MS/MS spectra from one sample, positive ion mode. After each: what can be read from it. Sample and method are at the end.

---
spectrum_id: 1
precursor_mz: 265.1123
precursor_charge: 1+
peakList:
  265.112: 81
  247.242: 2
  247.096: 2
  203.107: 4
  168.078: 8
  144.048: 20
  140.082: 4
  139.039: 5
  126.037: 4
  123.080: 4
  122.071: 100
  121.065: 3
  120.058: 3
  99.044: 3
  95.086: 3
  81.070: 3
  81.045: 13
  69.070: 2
Ion formula C12H17N4OS+; adduct and structure open. Likely class: Diazines. Confidence 1.00. tR 43 s.
Peaks: 265.112 C12H17N4OS+ (precursor); 144.048 C6H10NOS+; 123.080 C8H11O+; 122.071 C6H8N3+; 81.045 C4H5N2+

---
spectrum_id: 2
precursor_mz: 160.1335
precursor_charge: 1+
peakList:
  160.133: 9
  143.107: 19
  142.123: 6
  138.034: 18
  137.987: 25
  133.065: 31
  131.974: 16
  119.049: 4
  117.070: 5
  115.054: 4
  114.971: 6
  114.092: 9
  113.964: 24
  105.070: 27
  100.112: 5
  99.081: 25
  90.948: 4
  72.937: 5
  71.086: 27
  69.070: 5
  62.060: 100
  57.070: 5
Ion formula C8H18NO2+; adduct and structure open. Likely class: Organonitrogen compounds. Confidence 1.00. tR 153 s.
Peaks: 160.133 C8H18NO2+ (precursor); 143.107 C8H15O2+ (NH3 lost); 142.123 C8H16NO+ (H2O lost); 114.092 C6H12NO+ (C2H6O lost); 100.112 C6H14N+ (C2H4O2 lost); 99.081 C6H11O+ (C2H7NO lost); 71.086 C5H11+ (C3H7NO2 lost); 69.070 C5H9+ (C3H9NO2 lost); 62.060 C2H8NO+ (C6H10O lost); 57.070 C4H9+

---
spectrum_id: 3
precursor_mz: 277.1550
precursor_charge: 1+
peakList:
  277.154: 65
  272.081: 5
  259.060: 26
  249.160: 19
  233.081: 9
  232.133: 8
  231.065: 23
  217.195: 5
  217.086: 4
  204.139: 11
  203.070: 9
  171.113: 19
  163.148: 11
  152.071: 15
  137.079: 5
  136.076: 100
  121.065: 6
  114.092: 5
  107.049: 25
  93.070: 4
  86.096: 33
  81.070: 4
Ion formula C15H21N2O3+; adduct and structure open. Confidence 0.96. tR 153 s.
Peaks: 277.154 C15H21N2O3+ (precursor); 249.160 C14H21N2O2+ (CO lost); 232.133 C14H18NO2+ (CH3NO lost); 217.086 C13H13O3+ (C2H8N2 lost); 204.139 C13H18NO+ (C2H3NO2 lost); 203.070 C12H11O3+ (C3H10N2 lost); 171.113 C8H15N2O2+; 163.148 C12H19+; 152.071 C8H10NO2+; 136.076 C8H10NO+; 121.065 C8H9O+; 114.092 C6H12NO+; 107.049 C7H7O+; 93.070 C7H9+; 86.096 C5H12N+; 81.070 C6H9+

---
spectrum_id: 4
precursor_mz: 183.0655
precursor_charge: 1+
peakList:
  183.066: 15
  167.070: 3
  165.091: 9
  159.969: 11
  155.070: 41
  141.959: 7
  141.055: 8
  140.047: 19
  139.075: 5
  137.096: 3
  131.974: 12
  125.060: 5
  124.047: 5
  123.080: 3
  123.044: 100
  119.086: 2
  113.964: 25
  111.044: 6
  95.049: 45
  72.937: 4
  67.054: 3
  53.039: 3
[M+H]+, C9H10O4, COc1cc(C=O)cc(OC)c1O, Syringaldehyde [level 2]. tR 165 s.
Peaks: 183.066 C9H11O4+ (precursor); 155.070 C8H11O3+ (CO lost); 140.047 C7H8O3+•; 123.044 C7H7O2+ (C2H4O2 lost); 95.049 C6H7O+ (C3H4O3 lost); 67.054 C5H7+; 53.039 C4H5+

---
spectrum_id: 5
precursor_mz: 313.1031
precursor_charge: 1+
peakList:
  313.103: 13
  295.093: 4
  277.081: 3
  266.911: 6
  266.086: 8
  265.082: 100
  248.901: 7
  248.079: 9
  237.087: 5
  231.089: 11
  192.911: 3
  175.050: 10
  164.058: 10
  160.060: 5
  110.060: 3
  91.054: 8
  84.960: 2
Formula only (level 4): C13H16N2O7, [M+H]+. tR 69 s.
Peaks: 313.103 C13H17N2O7+ (precursor); 265.082 C12H13N2O5+ (CH4O2 lost); 237.087 C11H13N2O4+ (C2H4O3 lost); 175.050 C9H7N2O2+; 160.060 C6H10NO4+; 91.054 C7H7+

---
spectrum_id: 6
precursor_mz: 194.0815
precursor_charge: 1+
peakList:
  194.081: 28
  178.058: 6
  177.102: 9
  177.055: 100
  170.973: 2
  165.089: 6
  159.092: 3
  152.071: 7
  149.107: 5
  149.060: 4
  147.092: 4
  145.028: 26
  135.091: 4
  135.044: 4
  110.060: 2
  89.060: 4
[M+H]+ of C10H11NO3. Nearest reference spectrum Ferulamide, COc1cc(C=CC(N)=O)ccc1O; the fit is partial, so an isomer is as likely. tR 101 s.
Peaks: 194.081 C10H12NO3+ (precursor); 177.055 C10H9O3+ (NH3 lost); 152.071 C8H10NO2+ (C2H2O lost); 149.060 C9H9O2+ (CH3NO lost); 145.028 C9H5O2+ (CH7NO lost)

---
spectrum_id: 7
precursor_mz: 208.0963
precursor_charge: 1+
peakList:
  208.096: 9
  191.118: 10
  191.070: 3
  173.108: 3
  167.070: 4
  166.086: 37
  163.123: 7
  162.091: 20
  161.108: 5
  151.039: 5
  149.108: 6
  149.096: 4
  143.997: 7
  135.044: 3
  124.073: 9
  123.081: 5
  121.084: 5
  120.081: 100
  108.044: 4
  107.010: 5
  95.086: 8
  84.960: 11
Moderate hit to N-acetylphenylalanine, CC(=O)NC(Cc1ccccc1)C(=O)O; C11H13NO3 as [M+H]+. The formula is firmer than the structure. tR 170 s.
Peaks: 208.096 C11H14NO3+ (precursor); 166.086 C9H12NO2+ (C2H2O lost); 162.091 C10H12NO+ (CH2O2 lost); 120.081 C8H10N+ (C3H4O3 lost)

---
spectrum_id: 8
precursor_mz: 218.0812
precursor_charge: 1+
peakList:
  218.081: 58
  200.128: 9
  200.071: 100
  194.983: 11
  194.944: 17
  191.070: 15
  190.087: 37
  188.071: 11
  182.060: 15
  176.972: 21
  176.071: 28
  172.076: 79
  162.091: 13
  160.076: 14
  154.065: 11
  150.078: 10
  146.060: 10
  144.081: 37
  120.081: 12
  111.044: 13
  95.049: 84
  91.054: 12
Ion formula C12H12NO3+; adduct and structure open. Confidence 0.99. tR 159 s.
Possible structures for C12H13NO4 [M+H-H2O]+ (probability): O=Cc1ccc(CO)n1Cc1ccc(CO)o1 (0.30); none of these (0.70)
Peaks: 218.081 C12H12NO3+ (precursor); 200.071 C12H10NO2+ (H2O lost); 191.070 C11H11O3+ (HCN lost); 190.087 C11H12NO2+ (CO lost); 188.071 C11H10NO2+ (CH2O lost); 182.060 C12H8NO+ (2 H2O lost); 176.071 C10H10NO2+ (C2H2O lost); 172.076 C11H10NO+ (CH2O2 lost); 162.091 C10H12NO+ (C2O2 lost); 160.076 C10H10NO+ (C2H2O2 lost); 154.065 C11H8N+ (CH2O2 + H2O lost); 146.060 C9H8NO+ (C3H4O2 lost); 144.081 C10H10N+ (C2H2O3 lost); 120.081 C8H10N+ (C4H2O3 lost); 111.044 C6H7O2+; 95.049 C6H7O+; 91.054 C7H7+

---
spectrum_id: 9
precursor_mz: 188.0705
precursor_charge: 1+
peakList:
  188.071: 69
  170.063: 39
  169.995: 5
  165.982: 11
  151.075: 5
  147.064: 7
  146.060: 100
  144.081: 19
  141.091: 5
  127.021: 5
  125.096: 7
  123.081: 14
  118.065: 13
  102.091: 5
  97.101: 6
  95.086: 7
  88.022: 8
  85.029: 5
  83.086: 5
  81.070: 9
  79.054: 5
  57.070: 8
Ion formula C11H10NO2+; adduct and structure open. Confidence 1.00. tR 51 s.
Peaks: 188.071 C11H10NO2+ (precursor); 146.060 C9H8NO+ (C2H2O lost); 144.081 C10H10N+ (CO2 lost); 118.065 C8H8N+ (C3H2O2 lost); 85.029 C4H5O2+; 79.054 C6H7+

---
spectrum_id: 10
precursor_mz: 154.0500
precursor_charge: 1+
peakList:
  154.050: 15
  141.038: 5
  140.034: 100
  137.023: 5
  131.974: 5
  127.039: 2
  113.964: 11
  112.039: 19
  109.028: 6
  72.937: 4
C7H8NO3+; most likely C7H7NO3 as [M+H]+. No structure assigned. Confidence 0.94. tR 83 s.
Peaks: 154.050 C7H8NO3+ (precursor); 140.034 C6H6NO3+ (CH2 lost); 137.023 C7H5O3+ (NH3 lost); 112.039 C5H6NO2+ (C2H2O lost); 109.028 C6H5O2+ (CH3NO lost)

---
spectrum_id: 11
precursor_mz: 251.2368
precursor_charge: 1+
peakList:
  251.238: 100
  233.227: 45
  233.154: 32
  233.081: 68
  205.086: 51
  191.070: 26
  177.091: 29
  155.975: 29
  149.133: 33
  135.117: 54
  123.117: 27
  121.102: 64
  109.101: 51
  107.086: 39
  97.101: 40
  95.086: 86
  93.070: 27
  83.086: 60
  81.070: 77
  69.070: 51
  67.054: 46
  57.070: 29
Ion formula C17H31O+; adduct and structure open. Confidence 1.00. tR 9 s.
Peaks: 251.238 C17H31O+ (precursor); 233.227 C17H29+ (H2O lost); 149.133 C11H17+; 135.117 C10H15+; 123.117 C9H15+; 121.102 C9H13+; 109.101 C8H13+; 107.086 C8H11+; 97.101 C7H13+; 95.086 C7H11+; 93.070 C7H9+; 83.086 C6H11+; 81.070 C6H9+; 69.070 C5H9+; 67.054 C5H7+; 57.070 C4H9+

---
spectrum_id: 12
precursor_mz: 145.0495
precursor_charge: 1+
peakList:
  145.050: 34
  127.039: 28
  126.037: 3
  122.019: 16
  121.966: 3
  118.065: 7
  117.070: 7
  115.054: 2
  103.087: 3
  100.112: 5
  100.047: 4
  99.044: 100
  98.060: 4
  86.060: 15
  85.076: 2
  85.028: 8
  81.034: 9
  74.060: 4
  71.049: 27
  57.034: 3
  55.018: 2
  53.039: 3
Ion formula C6H9O4+; adduct and structure open. Confidence 1.00. tR 23 s.
Peaks: 145.050 C6H9O4+ (precursor); 127.039 C6H7O3+ (H2O lost); 99.044 C5H7O2+ (CH2O2 lost); 85.028 C4H5O2+ (C2H4O2 lost); 81.034 C5H5O+ (CH2O2 + H2O lost); 71.049 C4H7O+ (C2H2O3 lost)

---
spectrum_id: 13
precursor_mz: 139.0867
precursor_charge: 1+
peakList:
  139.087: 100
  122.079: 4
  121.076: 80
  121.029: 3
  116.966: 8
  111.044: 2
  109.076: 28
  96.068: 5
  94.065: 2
C7H11N2O+; most likely C7H10N2O as [M+H]+. No structure assigned. Confidence 0.91. tR 39 s.
Possible structures for C7H10N2O [M+H]+ (probability): 2-(3-methylpyrazin-2-yl)ethanol, Cc1nccnc1CCO (0.30); 2-(6-methylpyrazin-2-yl)ethanol, Cc1cncc(CCO)n1 (0.21); 2-(5-methylpyrazin-2-yl)ethanol, Cc1cnc(CCO)cn1 (0.05); 3-(2-methyl-1H-imidazol-5-yl)prop-2-en-1-ol, Cc1ncc(C=CCO)[nH]1 (0.03); none of these (0.41)
Peaks: 139.087 C7H11N2O+ (precursor); 121.076 C7H9N2+ (H2O lost); 109.076 C6H9N2+ (CH2O lost)

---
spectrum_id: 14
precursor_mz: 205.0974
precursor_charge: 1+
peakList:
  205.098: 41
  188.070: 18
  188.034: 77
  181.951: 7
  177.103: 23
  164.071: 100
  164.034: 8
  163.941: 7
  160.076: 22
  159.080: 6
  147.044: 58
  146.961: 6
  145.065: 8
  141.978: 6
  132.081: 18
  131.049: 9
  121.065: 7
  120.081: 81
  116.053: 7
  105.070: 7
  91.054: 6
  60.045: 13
Ion formula C11H13N2O2+; adduct and structure open. Confidence 0.99. tR 76 s.
Peaks: 205.098 C11H13N2O2+ (precursor); 188.070 C11H10NO2+ (NH3 lost); 177.103 C10H13N2O+ (CO lost); 164.071 C9H10NO2+ (C2H3N lost); 160.076 C10H10NO+ (CH3NO lost); 147.044 C9H7O2+ (C2H6N2 lost); 145.065 C10H9O+ (CH4N2O lost); 132.081 C9H10N+ (C2H3NO2 lost); 131.049 C9H7O+ (C2H6N2O lost); 121.065 C8H9O+ (C3H4N2O lost); 120.081 C8H10N+ (C3H3NO2 lost); 105.070 C8H9+; 91.054 C7H7+; 60.045 C2H6NO+

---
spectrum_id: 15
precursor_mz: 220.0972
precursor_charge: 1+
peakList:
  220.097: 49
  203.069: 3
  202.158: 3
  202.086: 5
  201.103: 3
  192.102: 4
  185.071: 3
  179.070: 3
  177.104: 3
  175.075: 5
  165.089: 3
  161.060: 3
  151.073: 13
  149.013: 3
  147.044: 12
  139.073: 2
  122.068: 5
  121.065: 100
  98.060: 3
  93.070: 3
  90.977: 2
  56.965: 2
Ion formula C12H14NO3+; adduct and structure open. Confidence 0.99. tR 171 s.
Peaks: 220.097 C12H14NO3+ (precursor); 202.086 C12H12NO2+ (H2O lost); 192.102 C11H14NO2+ (CO lost); 175.075 C11H11O2+ (CH3NO lost); 147.044 C9H7O2+ (C3H7NO lost); 121.065 C8H9O+ (C4H5NO2 lost)

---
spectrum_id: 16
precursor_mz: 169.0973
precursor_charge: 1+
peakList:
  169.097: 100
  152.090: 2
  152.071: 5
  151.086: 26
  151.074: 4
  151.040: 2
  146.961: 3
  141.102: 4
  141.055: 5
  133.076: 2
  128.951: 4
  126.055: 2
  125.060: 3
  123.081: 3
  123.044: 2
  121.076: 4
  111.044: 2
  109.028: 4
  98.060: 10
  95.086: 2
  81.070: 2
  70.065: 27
Ion formula C8H13N2O2+; adduct and structure open. Confidence 1.00. tR 33 s.
Peaks: 169.097 C8H13N2O2+ (precursor); 152.071 C8H10NO2+ (NH3 lost); 151.086 C8H11N2O+ (H2O lost); 141.102 C7H13N2O+ (CO lost); 133.076 C8H9N2+ (2 H2O lost); 126.055 C6H8NO2+ (C2H5N lost); 125.060 C7H9O2+ (CH4N2 lost); 123.044 C7H7O2+ (CH6N2 lost); 121.076 C7H9N2+ (CH4O2 lost); 111.044 C6H7O2+ (C2H6N2 lost); 109.028 C6H5O2+ (C2H8N2 lost); 98.060 C5H8NO+ (C3H5NO lost); 95.086 C7H11+ (CH2N2O2 lost); 81.070 C6H9+ (C2H4N2O2 lost); 70.065 C4H8N+ (C4H5NO2 lost)

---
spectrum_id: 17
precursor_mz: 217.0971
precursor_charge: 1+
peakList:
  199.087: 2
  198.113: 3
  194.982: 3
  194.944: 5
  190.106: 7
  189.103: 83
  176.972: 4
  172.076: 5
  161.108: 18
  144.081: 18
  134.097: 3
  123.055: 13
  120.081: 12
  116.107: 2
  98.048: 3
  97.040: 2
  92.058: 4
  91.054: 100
Ion formula C12H13N2O2+; adduct and structure open. Confidence 0.97. tR 145 s.
Peaks: 189.103 C11H13N2O+ (CO lost); 172.076 C11H10NO+ (CH3NO lost); 161.108 C10H13N2+ (C2O2 lost); 144.081 C10H10N+ (C2H3NO2 lost); 123.055 C6H7N2O+ (C6H6O lost); 120.081 C8H10N+ (C4H3NO2 lost); 91.054 C7H7+

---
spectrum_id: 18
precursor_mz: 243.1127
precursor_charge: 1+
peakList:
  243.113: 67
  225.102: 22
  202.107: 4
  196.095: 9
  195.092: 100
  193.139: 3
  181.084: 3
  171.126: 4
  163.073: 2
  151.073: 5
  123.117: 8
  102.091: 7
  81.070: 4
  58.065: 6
C14H15N2O2+; most likely C14H14N2O2 as [M+H]+. No structure assigned. Confidence 0.91. tR 162 s.
Possible structures for C14H14N2O2 [M+H]+ (probability): Fusarindole C, OCCC(O)c1nccc2c1[nH]c1ccccc12 (0.49); none of these (0.51)
Peaks: 243.113 C14H15N2O2+ (precursor); 225.102 C14H13N2O+ (H2O lost); 195.092 C13H11N2+ (CH4O2 lost); 58.065 C3H8N+

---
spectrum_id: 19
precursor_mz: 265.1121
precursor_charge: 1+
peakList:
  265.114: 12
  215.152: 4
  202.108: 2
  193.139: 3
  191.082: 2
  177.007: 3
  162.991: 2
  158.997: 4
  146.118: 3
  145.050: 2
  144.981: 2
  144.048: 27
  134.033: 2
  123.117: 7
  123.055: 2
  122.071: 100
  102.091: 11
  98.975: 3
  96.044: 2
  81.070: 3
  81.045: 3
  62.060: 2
Ion formula C12H17N4OS+; adduct and structure open. Confidence 1.00. tR 15 s.
Peaks: 265.114 C12H17N4OS+ (precursor); 144.048 C6H10NOS+; 123.117 C9H15+; 122.071 C6H8N3+; 102.091 C5H12NO+

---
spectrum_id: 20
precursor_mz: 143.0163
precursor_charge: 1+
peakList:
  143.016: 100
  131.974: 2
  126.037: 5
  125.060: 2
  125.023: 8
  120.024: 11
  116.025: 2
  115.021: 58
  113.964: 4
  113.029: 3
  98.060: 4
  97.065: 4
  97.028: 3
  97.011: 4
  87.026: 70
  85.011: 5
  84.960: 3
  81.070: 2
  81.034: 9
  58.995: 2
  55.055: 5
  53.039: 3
Ion formula C6H7O2S+; adduct and structure open. Confidence 0.93. tR 154 s.
Peaks: 143.016 C6H7O2S+ (precursor); 115.021 C5H7OS+ (CO lost); 97.028 C5H5O2+ (CH2S lost); 97.011 C5H5S+ (CH2O2 lost); 87.026 C4H7S+ (C2O2 lost); 85.011 C4H5S+ (C2H2O2 lost); 81.034 C5H5O+ (CH2OS lost); 55.055 C4H7+ (C2O2S lost)

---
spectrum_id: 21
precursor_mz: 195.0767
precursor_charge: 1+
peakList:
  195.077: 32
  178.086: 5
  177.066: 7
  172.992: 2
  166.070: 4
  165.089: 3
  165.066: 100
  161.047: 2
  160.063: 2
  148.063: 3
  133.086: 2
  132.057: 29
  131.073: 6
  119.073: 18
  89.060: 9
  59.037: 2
Ion formula C9H11N2O3+; adduct and structure open. Likely class: Benzene and substituted derivatives. Confidence 0.99. tR 31 s.
Possible structures (probability): NC(CO)C(O)c1ccc([N+](=O)[O-])cc1 as [M+H-H2O]+ (0.30); O=[N+]([O-])c1ccc(C2CNCO2)cc1 as [M+H]+ (in silico) (0.04); none of these (0.66)
Peaks: 195.077 C9H11N2O3+ (precursor); 177.066 C9H9N2O2+ (H2O lost); 165.066 C8H9N2O2+ (CH2O lost); 119.073 C8H9N+•

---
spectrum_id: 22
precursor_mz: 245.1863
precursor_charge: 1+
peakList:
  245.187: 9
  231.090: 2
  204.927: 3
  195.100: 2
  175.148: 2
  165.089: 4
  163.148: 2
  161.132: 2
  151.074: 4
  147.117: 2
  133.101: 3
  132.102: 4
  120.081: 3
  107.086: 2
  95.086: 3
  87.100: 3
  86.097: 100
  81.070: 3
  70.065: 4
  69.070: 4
C12H25N2O3+; most likely C12H24N2O3 as [M+H]+. No structure assigned. Likely class: Carboxylic acids and derivatives. Confidence 0.94. tR 124 s.
Possible structures for C12H24N2O3 [M+H]+ (probability): Isoleucylisoleucine, CCC(C)C(N)C(=O)NC(C(=O)O)C(C)CC (0.06); Leucylleucine, CC(C)CC(N)C(=O)NC(CC(C)C)C(=O)O (0.05); H-Leu-Ile-OH, CCC(C)C(NC(=O)C(N)CC(C)C)C(=O)O (0.05); H-Ile-Leu-OH, CCC(C)C(N)C(=O)NC(CC(C)C)C(=O)O (0.04); none of these (0.80)
Peaks: 245.187 C12H25N2O3+ (precursor); 132.102 C6H14NO2+; 86.097 C5H12N+; 70.065 C4H8N+

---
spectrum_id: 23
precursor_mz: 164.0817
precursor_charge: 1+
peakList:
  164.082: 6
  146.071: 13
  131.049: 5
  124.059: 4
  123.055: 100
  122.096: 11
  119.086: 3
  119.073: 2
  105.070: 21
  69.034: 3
Ion formula C8H10N3O+; adduct and structure open. Confidence 0.99. tR 18 s.
Peaks: 164.082 C8H10N3O+ (precursor); 146.071 C8H8N3+ (H2O lost); 123.055 C6H7N2O+ (C2H3N lost)

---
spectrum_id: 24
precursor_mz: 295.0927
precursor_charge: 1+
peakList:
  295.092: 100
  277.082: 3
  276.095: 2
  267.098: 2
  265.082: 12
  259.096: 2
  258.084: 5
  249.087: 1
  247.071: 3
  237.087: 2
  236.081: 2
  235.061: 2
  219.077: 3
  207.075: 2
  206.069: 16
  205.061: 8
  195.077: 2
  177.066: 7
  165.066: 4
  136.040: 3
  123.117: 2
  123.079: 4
Best ion formula, uncertain: C13H15N2O6+. Confidence 0.78. tR 167 s.
Peaks: 295.092 C13H15N2O6+ (precursor); 277.082 C13H13N2O5+ (H2O lost); 267.098 C12H15N2O5+ (CO lost); 265.082 C12H13N2O5+ (CH2O lost); 249.087 C12H13N2O4+ (CH2O2 lost); 247.071 C12H11N2O4+ (CH4O2 lost); 237.087 C11H13N2O4+ (C2H2O2 lost); 235.061 C12H11O5+ (CH4N2O lost); 219.077 C11H11N2O3+ (C2H4O3 lost); 206.069 C10H10N2O3+•; 205.061 C10H9N2O3+ (C3H6O3 lost); 195.077 C9H11N2O3+; 177.066 C9H9N2O2+; 165.066 C8H9N2O2+; 136.040 C7H6NO2+

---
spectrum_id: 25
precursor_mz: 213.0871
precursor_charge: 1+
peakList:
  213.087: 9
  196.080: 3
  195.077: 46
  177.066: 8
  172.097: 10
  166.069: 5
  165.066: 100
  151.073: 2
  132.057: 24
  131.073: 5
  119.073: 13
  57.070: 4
C9H12N2O4, [M+H]+, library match (level 2). SMILES NC(CO)C(O)c1ccc([N+](=O)[O-])cc1 Stereochemistry is not determined. tR 27 s.
Peaks: 213.087 C9H13N2O4+ (precursor); 195.077 C9H11N2O3+ (H2O lost); 177.066 C9H9N2O2+ (2 H2O lost); 165.066 C8H9N2O2+ (CH4O2 lost); 119.073 C8H9N+•

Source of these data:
Instrument: Q Exactive
Method: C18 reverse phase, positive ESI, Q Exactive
Run type: blank
Data set: Chemical and Genetic Fungal Diversity
Keywords: LCMS, ALTERNARIA
MassIVE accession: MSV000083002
